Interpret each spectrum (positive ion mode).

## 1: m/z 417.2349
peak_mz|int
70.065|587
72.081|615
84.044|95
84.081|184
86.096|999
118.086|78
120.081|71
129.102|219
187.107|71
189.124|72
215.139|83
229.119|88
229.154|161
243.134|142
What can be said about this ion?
Ion C18H33N4O7+, likely [M+H]+ of C18H32N4O7; structure open. (p = 0.97). Eluted at 3.6 min.
Fragment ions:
  243.134 C11H19N2O4+
  229.154 C11H21N2O3+
  229.119 C10H17N2O4+
  215.139 C10H19N2O3+
  187.107 C8H15N2O3+
  129.102 C6H13N2O+
  120.081 C8H10N+
  118.086 C5H12NO2+
  86.096 C5H12N+
  84.081 C5H10N+
  84.044 C4H6NO+
  72.081 C4H10N+
  70.065 C4H8N+

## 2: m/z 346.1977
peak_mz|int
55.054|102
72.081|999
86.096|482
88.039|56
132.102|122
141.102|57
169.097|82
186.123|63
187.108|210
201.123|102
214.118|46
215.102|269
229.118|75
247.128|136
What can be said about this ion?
Ion C15H28N3O6+, likely [M+H]+ of C15H27N3O6; structure open. Class: Polypeptides. (p = 0.99). Eluted at 3.8 min.
Candidates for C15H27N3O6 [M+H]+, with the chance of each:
  Val-Asp-Ile, CCC(C)C(NC(=O)C(CC(=O)O)NC(=O)C(N)C(C)C)C(=O)O (9%)
  Val-Asp-Leu, CC(C)CC(NC(=O)C(CC(=O)O)NC(=O)C(N)C(C)C)C(=O)O (7%)
  not listed (84%)
Fragment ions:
  247.128 C10H19N2O5+
  229.118 C10H17N2O4+
  215.102 C9H15N2O4+
  214.118 C9H16N3O3+
  201.123 C9H17N2O3+
  187.108 C8H15N2O3+
  186.123 C8H16N3O2+
  169.097 C8H13N2O2+
  141.102 C7H13N2O+
  132.102 C6H14NO2+
  88.039 C3H6NO2+
  86.096 C5H12N+
  72.081 C4H10N+
  55.054 C4H7+

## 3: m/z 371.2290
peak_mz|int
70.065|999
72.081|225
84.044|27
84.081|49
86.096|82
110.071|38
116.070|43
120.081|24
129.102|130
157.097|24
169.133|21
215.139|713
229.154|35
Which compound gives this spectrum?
The ion is C17H31N4O5+. Class: Polypeptides. Possibly formed in the source. (p = 1.00). Eluted at 3.7 min.
Fragment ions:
  215.139 C10H19N2O3+
  129.102 C6H13N2O+
  116.070 C5H10NO2+
  86.096 C5H12N+
  84.081 C5H10N+
  72.081 C4H10N+
  70.065 C4H8N+

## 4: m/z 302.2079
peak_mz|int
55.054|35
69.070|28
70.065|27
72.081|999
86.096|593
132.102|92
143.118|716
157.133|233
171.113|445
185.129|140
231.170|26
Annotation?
Ion C14H28N3O4+, likely [M+H]+ of C14H27N3O4; structure open. (p = 0.99). Eluted at 3.7 min.
Candidates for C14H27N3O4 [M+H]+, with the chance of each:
  Ala-Val-Ile, CCC(C)C(NC(=O)C(NC(=O)C(C)N)C(C)C)C(=O)O (18%)
  Ala-Val-Leu, CC(C)CC(NC(=O)C(NC(=O)C(C)N)C(C)C)C(=O)O (12%)
  not listed (70%)
Fragment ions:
  185.129 C9H17N2O2+
  171.113 C8H15N2O2+
  157.133 C8H17N2O+
  143.118 C7H15N2O+
  132.102 C6H14NO2+
  86.096 C5H12N+
  72.081 C4H10N+

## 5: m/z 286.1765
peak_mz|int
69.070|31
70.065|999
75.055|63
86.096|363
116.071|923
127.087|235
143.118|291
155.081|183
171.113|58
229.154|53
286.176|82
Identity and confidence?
Ion C13H24N3O4+, likely [M+H]+ of C13H23N3O4; structure open. (p = 0.95). Eluted at 3.6 min.
Candidates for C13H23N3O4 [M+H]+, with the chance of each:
  Ala-Val-Pro, CC(N)C(=O)NC(C(=O)N1CCCC1C(=O)O)C(C)C (51%)
  Val-Ala-Pro, CC(NC(=O)C(N)C(C)C)C(=O)N1CCCC1C(=O)O (4%)
  CC(C)CC(N)C(=O)NCC(=O)N1CCCC1C(=O)O (4%)
  not listed (41%)
Fragment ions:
  286.176 C13H24N3O4+ precursor
  229.154 C11H21N2O3+
  171.113 C8H15N2O2+
  155.081 C7H11N2O2+
  143.118 C7H15N2O+
  127.087 C6H11N2O+
  116.071 C5H10NO2+
  86.096 C5H12N+
  75.055 C2H7N2O+
  70.065 C4H8N+

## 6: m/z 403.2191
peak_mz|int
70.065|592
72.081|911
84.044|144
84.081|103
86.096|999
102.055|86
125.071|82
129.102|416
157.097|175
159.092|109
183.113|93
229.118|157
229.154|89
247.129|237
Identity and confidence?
Ion C17H31N4O7+, likely [M+H]+ of C17H30N4O7; structure open. (p = 0.92). Eluted at 3.6 min.
Fragment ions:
  247.129 C10H19N2O5+
  229.154 C11H21N2O3+
  229.118 C10H17N2O4+
  183.113 C9H15N2O2+
  159.092 C10H11N2+
  157.097 C7H13N2O2+
  129.102 C6H13N2O+
  125.071 C6H9N2O+
  102.055 C4H8NO2+
  86.096 C5H12N+
  84.081 C5H10N+
  84.044 C4H6NO+
  72.081 C4H10N+
  70.065 C4H8N+

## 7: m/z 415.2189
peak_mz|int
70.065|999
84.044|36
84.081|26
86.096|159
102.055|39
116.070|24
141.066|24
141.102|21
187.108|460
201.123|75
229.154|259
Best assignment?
Ion C18H31N4O7+, likely [M+H]+ of C18H30N4O7; structure open. (p = 0.97). Eluted at 3.5 min.
Fragment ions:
  229.154 C11H21N2O3+
  201.123 C9H17N2O3+
  187.108 C8H15N2O3+
  86.096 C5H12N+
  70.065 C4H8N+

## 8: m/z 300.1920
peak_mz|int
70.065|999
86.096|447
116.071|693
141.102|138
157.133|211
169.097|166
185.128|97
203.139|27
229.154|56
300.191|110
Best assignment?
Ion C14H26N3O4+, likely [M+H]+ of C14H25N3O4; structure open. (p = 1.00). Eluted at 3.6 min.
Candidates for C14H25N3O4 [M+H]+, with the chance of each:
  Ala-Ile-Pro, CCC(C)C(NC(=O)C(C)N)C(=O)N1CCCC1C(=O)O (21%)
  Ala-Leu-Pro, CC(C)CC(NC(=O)C(C)N)C(=O)N1CCCC1C(=O)O (7%)
  not listed (72%)
Fragment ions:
  300.191 C14H26N3O4+ precursor
  229.154 C11H21N2O3+
  185.128 C9H17N2O2+
  169.097 C8H13N2O2+
  157.133 C8H17N2O+
  141.102 C7H13N2O+
  116.071 C5H10NO2+
  86.096 C5H12N+
  70.065 C4H8N+

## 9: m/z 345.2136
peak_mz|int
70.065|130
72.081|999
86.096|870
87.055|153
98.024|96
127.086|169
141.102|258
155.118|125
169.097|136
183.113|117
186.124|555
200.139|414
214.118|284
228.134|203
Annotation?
Ion C15H29N4O5+, likely [M+H]+ of C15H28N4O5; structure open. (p = 0.99). Eluted at 3.7 min.
Candidates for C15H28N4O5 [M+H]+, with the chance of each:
  Asn-Val-Ile, CCC(C)C(NC(=O)C(NC(=O)C(N)CC(N)=O)C(C)C)C(=O)O (11%)
  Asn-Val-Leu, CC(C)CC(NC(=O)C(NC(=O)C(N)CC(N)=O)C(C)C)C(=O)O (5%)
  not listed (84%)
Fragment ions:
  228.134 C10H18N3O3+
  214.118 C9H16N3O3+
  200.139 C9H18N3O2+
  186.124 C8H16N3O2+
  183.113 C9H15N2O2+
  169.097 C8H13N2O2+
  155.118 C8H15N2O+
  141.102 C7H13N2O+
  127.086 C6H11N2O+
  98.024 C4H4NO2+
  87.055 C3H7N2O+
  86.096 C5H12N+
  72.081 C4H10N+
  70.065 C4H8N+

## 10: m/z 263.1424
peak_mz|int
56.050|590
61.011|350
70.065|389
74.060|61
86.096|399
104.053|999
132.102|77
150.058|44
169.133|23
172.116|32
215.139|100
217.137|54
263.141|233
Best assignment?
Ion C11H23N2O3S+, likely [M+H]+ of C11H22N2O3S; structure open. (p = 0.99). Eluted at 3.6 min.
Candidates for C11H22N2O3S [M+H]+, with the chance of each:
  methionylisoleucine, CCC(C)C(NC(=O)C(N)CCSC)C(=O)O (30%)
  Met-Leu, CSCCC(N)C(=O)NC(CC(C)C)C(=O)O (17%)
  not listed (53%)
Fragment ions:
  263.141 C11H23N2O3S+ precursor
  217.137 C10H21N2OS+
  215.139 C10H19N2O3+
  150.058 C5H12NO2S+
  132.102 C6H14NO2+
  104.053 C4H10NS+
  86.096 C5H12N+
  74.060 C3H8NO+
  70.065 C4H8N+
  61.011 C2H5S+
  56.050 C3H6N+

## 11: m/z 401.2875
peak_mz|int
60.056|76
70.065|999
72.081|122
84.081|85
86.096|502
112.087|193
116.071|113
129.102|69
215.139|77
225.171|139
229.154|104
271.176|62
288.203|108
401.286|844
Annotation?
Ion C18H37N6O4+, likely [M+H]+ of C18H36N6O4; structure open. (p = 0.97). Eluted at 3.7 min.
Candidates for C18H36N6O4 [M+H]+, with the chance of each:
  Arg-Ile-Ile, CCC(C)C(NC(=O)C(NC(=O)C(N)CCCN=C(N)N)C(C)CC)C(=O)O (8%)
  Arg-Ile-Leu, CCC(C)C(NC(=O)C(N)CCCN=C(N)N)C(=O)NC(CC(C)C)C(=O)O (4%)
  Arg-Leu-Ile, CCC(C)C(NC(=O)C(CC(C)C)NC(=O)C(N)CCCN=C(N)N)C(=O)O (4%)
  not listed (84%)
Fragment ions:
  401.286 C18H37N6O4+ precursor
  288.203 C12H26N5O3+
  271.176 C12H23N4O3+
  229.154 C11H21N2O3+
  225.171 C11H21N4O+
  215.139 C10H19N2O3+
  129.102 C6H13N2O+
  116.071 C5H10NO2+
  112.087 C5H10N3+
  86.096 C5H12N+
  84.081 C5H10N+
  72.081 C4H10N+
  70.065 C4H8N+

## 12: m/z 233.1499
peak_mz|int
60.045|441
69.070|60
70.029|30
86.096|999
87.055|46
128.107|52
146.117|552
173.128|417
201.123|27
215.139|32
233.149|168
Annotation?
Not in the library, but it fragments like Serylleucine (CC(C)CC(NC(=O)C(N)CO)C(=O)O) offset by +14.0157 = +CH2. (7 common, 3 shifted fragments) Likely C10H20N2O4, observed as [M+H]+. Most simply one more CH2 (methylated form or homolog), position undetermined. The formula is firmer than the structure. Eluted at 3.7 min.
Fragment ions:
  233.149 C10H21N2O4+ precursor
  215.139 C10H19N2O3+
  201.123 C9H17N2O3+
  173.128 C8H17N2O2+
  146.117 C7H16NO2+
  128.107 C7H14NO+
  87.055 C3H7N2O+
  86.096 C5H12N+
  70.029 C3H4NO+
  69.070 C5H9+
  60.045 C2H6NO+

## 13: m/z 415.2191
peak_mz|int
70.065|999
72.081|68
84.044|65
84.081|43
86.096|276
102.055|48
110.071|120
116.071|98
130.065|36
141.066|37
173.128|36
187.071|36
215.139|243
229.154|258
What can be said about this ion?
Ion C18H31N4O7+, likely [M+H]+ of C18H30N4O7; structure open. (p = 0.97). Eluted at 3.7 min.
Candidates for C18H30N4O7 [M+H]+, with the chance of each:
  CCC(C)C(NC(=O)C1CCCN1C(=O)CNC(=O)C(N)CCC(=O)O)C(=O)O (in silico) (6%)
  CC(C)CC(NC(=O)C1CCCN1C(=O)CNC(=O)C(N)CCC(=O)O)C(=O)O (in silico) (4%)
  not listed (90%)
Fragment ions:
  229.154 C11H21N2O3+
  215.139 C10H19N2O3+
  116.071 C5H10NO2+
  110.071 C5H8N3+
  102.055 C4H8NO2+
  86.096 C5H12N+
  84.081 C5H10N+
  84.044 C4H6NO+
  72.081 C4H10N+
  70.065 C4H8N+

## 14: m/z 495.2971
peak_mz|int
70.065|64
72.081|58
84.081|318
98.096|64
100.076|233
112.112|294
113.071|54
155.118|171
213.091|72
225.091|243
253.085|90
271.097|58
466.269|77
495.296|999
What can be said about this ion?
Ion C28H39N4O4+, likely [M+H]+ of C28H38N4O4; structure open. (p = 0.97). Eluted at 3.8 min.
Candidates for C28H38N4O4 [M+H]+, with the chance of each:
  O=C1CC2NCCCNCCCCN(CCCN1)C(=O)CCc1ccc(O)c(c1)Oc1ccc2cc1 (in silico) (17%)
  O=C1CC2NCCCNCCCCN(CCCN1)C(=O)C(Cc1ccc(O)cc1)c1cc2ccc1O (in silico) (3%)
  not listed (80%)
Fragment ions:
  495.296 C28H39N4O4+ precursor
  466.269 C27H36N3O4+
  253.085 C16H13O3+
  225.091 C15H13O2+
  213.091 C14H13O2+
  155.118 C8H15N2O+
  113.071 C5H9N2O+
  112.112 C7H14N+
  100.076 C5H10NO+
  98.096 C6H12N+
  84.081 C5H10N+
  72.081 C4H10N+
  70.065 C4H8N+

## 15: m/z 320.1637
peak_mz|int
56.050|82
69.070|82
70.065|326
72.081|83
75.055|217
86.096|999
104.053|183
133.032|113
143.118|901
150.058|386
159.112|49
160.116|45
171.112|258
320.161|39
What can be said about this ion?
Ion C13H26N3O4S+, likely [M+H]+ of C13H25N3O4S; structure open. (p = 1.00). Eluted at 3.7 min.
Candidates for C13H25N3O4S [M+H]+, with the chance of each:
  Gly-Ile-Met, CCC(C)C(NC(=O)CN)C(=O)NC(CCSC)C(=O)O (18%)
  not listed (82%)
Fragment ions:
  320.161 C13H26N3O4S+ precursor
  171.112 C8H15N2O2+
  160.116 C8H18NS+
  159.112 C7H15N2O2+
  150.058 C5H12NO2S+
  143.118 C7H15N2O+
  133.032 C5H9O2S+
  104.053 C4H10NS+
  86.096 C5H12N+
  75.055 C2H7N2O+
  72.081 C4H10N+
  70.065 C4H8N+
  69.070 C5H9+
  56.050 C3H6N+

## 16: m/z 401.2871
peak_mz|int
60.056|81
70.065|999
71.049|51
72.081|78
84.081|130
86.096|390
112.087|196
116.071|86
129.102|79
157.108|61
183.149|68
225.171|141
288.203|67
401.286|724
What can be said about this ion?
Ion C18H37N6O4+, likely [M+H]+ of C18H36N6O4; structure open. (p = 0.98). Eluted at 3.5 min.
Candidates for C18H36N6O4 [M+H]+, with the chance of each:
  Arg-Ile-Ile, CCC(C)C(NC(=O)C(NC(=O)C(N)CCCN=C(N)N)C(C)CC)C(=O)O (8%)
  Arg-Ile-Leu, CCC(C)C(NC(=O)C(N)CCCN=C(N)N)C(=O)NC(CC(C)C)C(=O)O (4%)
  Arg-Leu-Ile, CCC(C)C(NC(=O)C(CC(C)C)NC(=O)C(N)CCCN=C(N)N)C(=O)O (4%)
  not listed (84%)
Fragment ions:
  401.286 C18H37N6O4+ precursor
  288.203 C12H26N5O3+
  225.171 C11H21N4O+
  183.149 C10H19N2O+
  157.108 C6H13N4O+
  129.102 C6H13N2O+
  116.071 C5H10NO2+
  112.087 C5H10N3+
  86.096 C5H12N+
  84.081 C5H10N+
  72.081 C4H10N+
  71.049 C4H7O+
  70.065 C4H8N+

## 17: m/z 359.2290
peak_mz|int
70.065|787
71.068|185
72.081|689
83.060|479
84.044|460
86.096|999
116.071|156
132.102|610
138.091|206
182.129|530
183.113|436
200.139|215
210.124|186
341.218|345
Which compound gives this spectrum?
Ion C16H31N4O5+, likely [M+H]+ of C16H30N4O5; structure open. (p = 0.96). Eluted at 3.6 min.
Fragment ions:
  341.218 C16H29N4O4+
  210.124 C10H16N3O2+
  200.139 C9H18N3O2+
  183.113 C9H15N2O2+
  182.129 C9H16N3O+
  138.091 C8H12NO+
  132.102 C6H14NO2+
  116.071 C5H10NO2+
  86.096 C5H12N+
  84.044 C4H6NO+
  83.060 C4H7N2+
  72.081 C4H10N+
  70.065 C4H8N+

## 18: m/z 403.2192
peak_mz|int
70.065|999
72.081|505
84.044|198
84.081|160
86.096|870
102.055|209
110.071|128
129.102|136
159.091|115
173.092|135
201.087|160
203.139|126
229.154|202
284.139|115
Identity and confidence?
Ion C17H31N4O7+, likely [M+H]+ of C17H30N4O7; structure open. (p = 0.96). Eluted at 3.5 min.
Fragment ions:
  284.139 C16H18N3O2+
  229.154 C11H21N2O3+
  203.139 C9H19N2O3+
  201.087 C8H13N2O4+
  173.092 C7H13N2O3+
  159.091 C10H11N2+
  129.102 C6H13N2O+
  110.071 C5H8N3+
  102.055 C4H8NO2+
  86.096 C5H12N+
  84.081 C5H10N+
  84.044 C4H6NO+
  72.081 C4H10N+
  70.065 C4H8N+

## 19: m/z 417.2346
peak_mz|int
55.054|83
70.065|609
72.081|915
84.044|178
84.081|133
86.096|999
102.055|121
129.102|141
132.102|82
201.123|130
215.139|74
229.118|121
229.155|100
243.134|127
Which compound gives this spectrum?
Ion C18H33N4O7+, likely [M+H]+ of C18H32N4O7; structure open. (p = 0.98). Eluted at 3.7 min.
Fragment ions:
  243.134 C11H19N2O4+
  229.155 C11H21N2O3+
  229.118 C10H17N2O4+
  215.139 C10H19N2O3+
  201.123 C9H17N2O3+
  132.102 C6H14NO2+
  129.102 C6H13N2O+
  102.055 C4H8NO2+
  86.096 C5H12N+
  84.081 C5H10N+
  84.044 C4H6NO+
  72.081 C4H10N+
  70.065 C4H8N+
  55.054 C4H7+

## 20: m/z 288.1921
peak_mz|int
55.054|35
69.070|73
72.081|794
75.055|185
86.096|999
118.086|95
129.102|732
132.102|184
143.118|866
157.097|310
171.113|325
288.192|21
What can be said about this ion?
Ion C13H26N3O4+, likely [M+H]+ of C13H25N3O4; structure open. (p = 0.95). Eluted at 3.7 min.
Candidates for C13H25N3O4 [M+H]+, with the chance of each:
  Gly-Val-Leu, CC(C)CC(NC(=O)C(NC(=O)CN)C(C)C)C(=O)O (32%)
  Gly-Val-Ile, CCC(C)C(NC(=O)C(NC(=O)CN)C(C)C)C(=O)O (7%)
  not listed (61%)
Fragment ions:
  288.192 C13H26N3O4+ precursor
  171.113 C8H15N2O2+
  157.097 C7H13N2O2+
  143.118 C7H15N2O+
  132.102 C6H14NO2+
  129.102 C6H13N2O+
  118.086 C5H12NO2+
  86.096 C5H12N+
  75.055 C2H7N2O+
  72.081 C4H10N+
  69.070 C5H9+

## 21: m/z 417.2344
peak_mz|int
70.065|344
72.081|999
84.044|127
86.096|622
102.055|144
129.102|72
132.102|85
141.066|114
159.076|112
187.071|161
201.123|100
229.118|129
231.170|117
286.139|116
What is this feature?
Ion C18H33N4O7+, likely [M+H]+ of C18H32N4O7; structure open. (p = 0.99). Eluted at 3.8 min.
Fragment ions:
  286.139 C12H20N3O5+
  231.170 C11H23N2O3+
  229.118 C10H17N2O4+
  201.123 C9H17N2O3+
  187.071 C7H11N2O4+
  159.076 C6H11N2O3+
  141.066 C6H9N2O2+
  132.102 C6H14NO2+
  129.102 C6H13N2O+
  102.055 C4H8NO2+
  86.096 C5H12N+
  84.044 C4H6NO+
  72.081 C4H10N+
  70.065 C4H8N+

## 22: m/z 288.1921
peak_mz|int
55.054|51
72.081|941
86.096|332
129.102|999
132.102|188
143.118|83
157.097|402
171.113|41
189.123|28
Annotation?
Ion C13H26N3O4+, likely [M+H]+ of C13H25N3O4; structure open. (p = 0.99). Eluted at 3.8 min.
Candidates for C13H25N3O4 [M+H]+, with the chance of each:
  Gly-Val-Leu, CC(C)CC(NC(=O)C(NC(=O)CN)C(C)C)C(=O)O (32%)
  Gly-Val-Ile, CCC(C)C(NC(=O)C(NC(=O)CN)C(C)C)C(=O)O (7%)
  not listed (61%)
Fragment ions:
  171.113 C8H15N2O2+
  157.097 C7H13N2O2+
  143.118 C7H15N2O+
  132.102 C6H14NO2+
  129.102 C6H13N2O+
  86.096 C5H12N+
  72.081 C4H10N+
  55.054 C4H7+

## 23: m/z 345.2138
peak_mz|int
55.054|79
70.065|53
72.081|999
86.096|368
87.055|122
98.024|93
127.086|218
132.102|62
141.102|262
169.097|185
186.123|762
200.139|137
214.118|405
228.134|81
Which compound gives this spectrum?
Ion C15H29N4O5+, likely [M+H]+ of C15H28N4O5; structure open. (p = 1.00). Eluted at 3.8 min.
Candidates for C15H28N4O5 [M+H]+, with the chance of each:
  Asn-Val-Ile, CCC(C)C(NC(=O)C(NC(=O)C(N)CC(N)=O)C(C)C)C(=O)O (11%)
  Asn-Val-Leu, CC(C)CC(NC(=O)C(NC(=O)C(N)CC(N)=O)C(C)C)C(=O)O (5%)
  not listed (84%)
Fragment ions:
  228.134 C10H18N3O3+
  214.118 C9H16N3O3+
  200.139 C9H18N3O2+
  186.123 C8H16N3O2+
  169.097 C8H13N2O2+
  141.102 C7H13N2O+
  132.102 C6H14NO2+
  127.086 C6H11N2O+
  98.024 C4H4NO2+
  87.055 C3H7N2O+
  86.096 C5H12N+
  72.081 C4H10N+
  70.065 C4H8N+
  55.054 C4H7+

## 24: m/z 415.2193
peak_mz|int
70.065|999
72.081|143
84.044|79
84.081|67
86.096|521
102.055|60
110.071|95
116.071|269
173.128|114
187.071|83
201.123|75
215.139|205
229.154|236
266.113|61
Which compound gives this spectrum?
Ion C18H31N4O7+, likely [M+H]+ of C18H30N4O7; structure open. (p = 0.94). Eluted at 3.7 min.
Fragment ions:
  266.113 C12H16N3O4+
  229.154 C11H21N2O3+
  215.139 C10H19N2O3+
  201.123 C9H17N2O3+
  187.071 C7H11N2O4+
  173.128 C8H17N2O2+
  116.071 C5H10NO2+
  110.071 C5H8N3+
  102.055 C4H8NO2+
  86.096 C5H12N+
  84.081 C5H10N+
  84.044 C4H6NO+
  72.081 C4H10N+
  70.065 C4H8N+

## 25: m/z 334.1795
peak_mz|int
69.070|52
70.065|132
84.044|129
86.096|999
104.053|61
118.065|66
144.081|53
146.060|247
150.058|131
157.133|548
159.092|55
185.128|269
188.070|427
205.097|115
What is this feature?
Ion C14H28N3O4S+, likely [M+H]+ of C14H27N3O4S; structure open. (p = 0.97). Eluted at 3.7 min.
Candidates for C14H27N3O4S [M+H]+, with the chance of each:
  Ala-Ile-Met, CCC(C)C(NC(=O)C(C)N)C(=O)NC(CCSC)C(=O)O (47%)
  not listed (53%)
Fragment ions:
  205.097 C11H13N2O2+
  185.128 C9H17N2O2+
  159.092 C10H11N2+
  157.133 C8H17N2O+
  150.058 C5H12NO2S+
  146.060 C9H8NO+
  144.081 C10H10N+
  118.065 C8H8N+
  104.053 C4H10NS+
  86.096 C5H12N+
  84.044 C4H6NO+
  70.065 C4H8N+
  69.070 C5H9+

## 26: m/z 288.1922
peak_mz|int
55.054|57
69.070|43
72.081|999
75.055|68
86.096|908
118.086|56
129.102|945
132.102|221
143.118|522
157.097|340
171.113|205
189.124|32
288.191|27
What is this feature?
Ion C13H26N3O4+, likely [M+H]+ of C13H25N3O4; structure open. (p = 0.97). Eluted at 3.7 min.
Candidates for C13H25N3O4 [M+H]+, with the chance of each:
  Gly-Val-Leu, CC(C)CC(NC(=O)C(NC(=O)CN)C(C)C)C(=O)O (32%)
  Gly-Val-Ile, CCC(C)C(NC(=O)C(NC(=O)CN)C(C)C)C(=O)O (7%)
  not listed (61%)
Fragment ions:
  288.191 C13H26N3O4+ precursor
  171.113 C8H15N2O2+
  157.097 C7H13N2O2+
  143.118 C7H15N2O+
  132.102 C6H14NO2+
  129.102 C6H13N2O+
  118.086 C5H12NO2+
  86.096 C5H12N+
  75.055 C2H7N2O+
  72.081 C4H10N+
  69.070 C5H9+
  55.054 C4H7+

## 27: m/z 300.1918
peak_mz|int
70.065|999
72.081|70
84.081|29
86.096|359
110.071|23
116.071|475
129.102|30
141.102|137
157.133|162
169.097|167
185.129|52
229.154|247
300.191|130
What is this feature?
Level 3: related to the [M+H]+ ion of diprotin A, CCC(C)C(N)C(=O)N1CCCC1C(=O)NC(C(=O)O)C(C)CC, with -C3H6 (-42.0470 Da). (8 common, 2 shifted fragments) So [M+H]+ of C14H25N3O4. Treat the relationship as a lead only. Eluted at 3.5 min.
Fragment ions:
  300.191 C14H26N3O4+ precursor
  229.154 C11H21N2O3+
  169.097 C8H13N2O2+
  141.102 C7H13N2O+
  129.102 C6H13N2O+
  116.071 C5H10NO2+
  86.096 C5H12N+
  84.081 C5H10N+
  72.081 C4H10N+
  70.065 C4H8N+

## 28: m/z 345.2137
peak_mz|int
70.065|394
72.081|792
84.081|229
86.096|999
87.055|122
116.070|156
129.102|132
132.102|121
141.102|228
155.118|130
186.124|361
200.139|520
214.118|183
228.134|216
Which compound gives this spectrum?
Ion C15H29N4O5+, likely [M+H]+ of C15H28N4O5; structure open. (p = 0.96). Eluted at 3.6 min.
Candidates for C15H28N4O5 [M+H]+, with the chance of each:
  Asn-Val-Ile, CCC(C)C(NC(=O)C(NC(=O)C(N)CC(N)=O)C(C)C)C(=O)O (11%)
  Asn-Val-Leu, CC(C)CC(NC(=O)C(NC(=O)C(N)CC(N)=O)C(C)C)C(=O)O (5%)
  not listed (84%)
Fragment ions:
  228.134 C10H18N3O3+
  214.118 C9H16N3O3+
  200.139 C9H18N3O2+
  186.124 C8H16N3O2+
  155.118 C8H15N2O+
  141.102 C7H13N2O+
  132.102 C6H14NO2+
  129.102 C6H13N2O+
  116.070 C5H10NO2+
  87.055 C3H7N2O+
  86.096 C5H12N+
  84.081 C5H10N+
  72.081 C4H10N+
  70.065 C4H8N+

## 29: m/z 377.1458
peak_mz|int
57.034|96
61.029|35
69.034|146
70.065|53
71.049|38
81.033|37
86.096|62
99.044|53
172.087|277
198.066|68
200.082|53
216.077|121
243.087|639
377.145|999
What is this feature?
Neutral formula C17H20N4O6 ([M+H]+); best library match Riboflavin, SMILES Cc1cc2nc3c(O)nc(=O)nc-3n(CC(O)C(O)C(O)CO)c2cc1C. Eluted at 3.8 min.
Fragment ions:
  377.145 C17H21N4O6+ precursor
  243.087 C12H11N4O2+ (piece *n1c2nc(=O)nc(O)c-2nc2cc(C)c(C)cc21)
  216.077 C11H10N3O2+
  200.082 C11H10N3O+
  198.066 C11H8N3O+
  172.087 C10H10N3+
  99.044 C5H7O2+
  81.033 C5H5O+
  71.049 C4H7O+
  69.034 C4H5O+
  61.029 C2H5O2+
  57.034 C3H5O+

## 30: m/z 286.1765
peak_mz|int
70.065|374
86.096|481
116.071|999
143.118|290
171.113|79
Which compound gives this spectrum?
Ion C13H24N3O4+, likely [M+H]+ of C13H23N3O4; structure open. Class: Carboxylic acids and derivatives. (p = 1.00). Eluted at 3.7 min.
Candidates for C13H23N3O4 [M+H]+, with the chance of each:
  Gly-Ile-Pro, CCC(C)C(NC(=O)CN)C(=O)N1CCCC1C(=O)O (46%)
  Gly-Leu-Pro, CC(C)CC(NC(=O)CN)C(=O)N1CCCC1C(=O)O (4%)
  not listed (50%)
Fragment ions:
  171.113 C8H15N2O2+
  143.118 C7H15N2O+
  116.071 C5H10NO2+
  86.096 C5H12N+
  70.065 C4H8N+

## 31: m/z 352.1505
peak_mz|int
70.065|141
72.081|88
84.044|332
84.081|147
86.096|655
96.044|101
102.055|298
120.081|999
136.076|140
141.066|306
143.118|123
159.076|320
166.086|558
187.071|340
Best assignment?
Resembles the [M+H]+ spectrum of Glu-Val-Phe (CC(C)C(NC(=O)C(N)CCC(=O)O)C(=O)NC(Cc1ccccc1)C(=O)O, m/z 394.1973); the precursor differs by -C3H6. 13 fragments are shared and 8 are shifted. That gives C16H21N3O6 ([M+H]+). The formula is firmer than the structure. Eluted at 3.5 min.
Fragment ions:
  187.071 C7H11N2O4+
  166.086 C9H12NO2+
  159.076 C6H11N2O3+
  143.118 C7H15N2O+
  141.066 C6H9N2O2+
  136.076 C8H10NO+
  120.081 C8H10N+
  102.055 C4H8NO2+
  96.044 C5H6NO+
  86.096 C5H12N+
  84.081 C5H10N+
  84.044 C4H6NO+
  72.081 C4H10N+
  70.065 C4H8N+

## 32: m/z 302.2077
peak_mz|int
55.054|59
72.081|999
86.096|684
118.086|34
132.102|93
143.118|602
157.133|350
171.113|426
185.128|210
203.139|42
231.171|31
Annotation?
Ion C14H28N3O4+, likely [M+H]+ of C14H27N3O4; structure open. (p = 0.98). Eluted at 3.8 min.
Candidates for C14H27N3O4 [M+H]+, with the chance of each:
  Ala-Val-Ile, CCC(C)C(NC(=O)C(NC(=O)C(C)N)C(C)C)C(=O)O (18%)
  Ala-Val-Leu, CC(C)CC(NC(=O)C(NC(=O)C(C)N)C(C)C)C(=O)O (12%)
  not listed (70%)
Fragment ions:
  203.139 C9H19N2O3+
  185.128 C9H17N2O2+
  171.113 C8H15N2O2+
  157.133 C8H17N2O+
  143.118 C7H15N2O+
  132.102 C6H14NO2+
  86.096 C5H12N+
  72.081 C4H10N+
  55.054 C4H7+

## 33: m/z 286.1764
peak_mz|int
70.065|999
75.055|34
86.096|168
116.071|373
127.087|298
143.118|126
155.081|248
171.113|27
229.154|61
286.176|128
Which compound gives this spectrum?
Ion C13H24N3O4+, likely [M+H]+ of C13H23N3O4; structure open. (p = 0.98). Eluted at 3.5 min.
Candidates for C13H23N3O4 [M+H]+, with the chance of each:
  Gly-Pro-Ile, CCC(C)C(NC(=O)C1CCCN1C(=O)CN)C(=O)O (16%)
  Gly-Pro-Leu, CC(C)CC(NC(=O)C1CCCN1C(=O)CN)C(=O)O (10%)
  not listed (74%)
Fragment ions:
  286.176 C13H24N3O4+ precursor
  229.154 C11H21N2O3+
  155.081 C7H11N2O2+
  143.118 C7H15N2O+
  127.087 C6H11N2O+
  116.071 C5H10NO2+
  86.096 C5H12N+
  70.065 C4H8N+

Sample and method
Organism or sample type: Mus musculus
Acquired on: Q Exactive
Data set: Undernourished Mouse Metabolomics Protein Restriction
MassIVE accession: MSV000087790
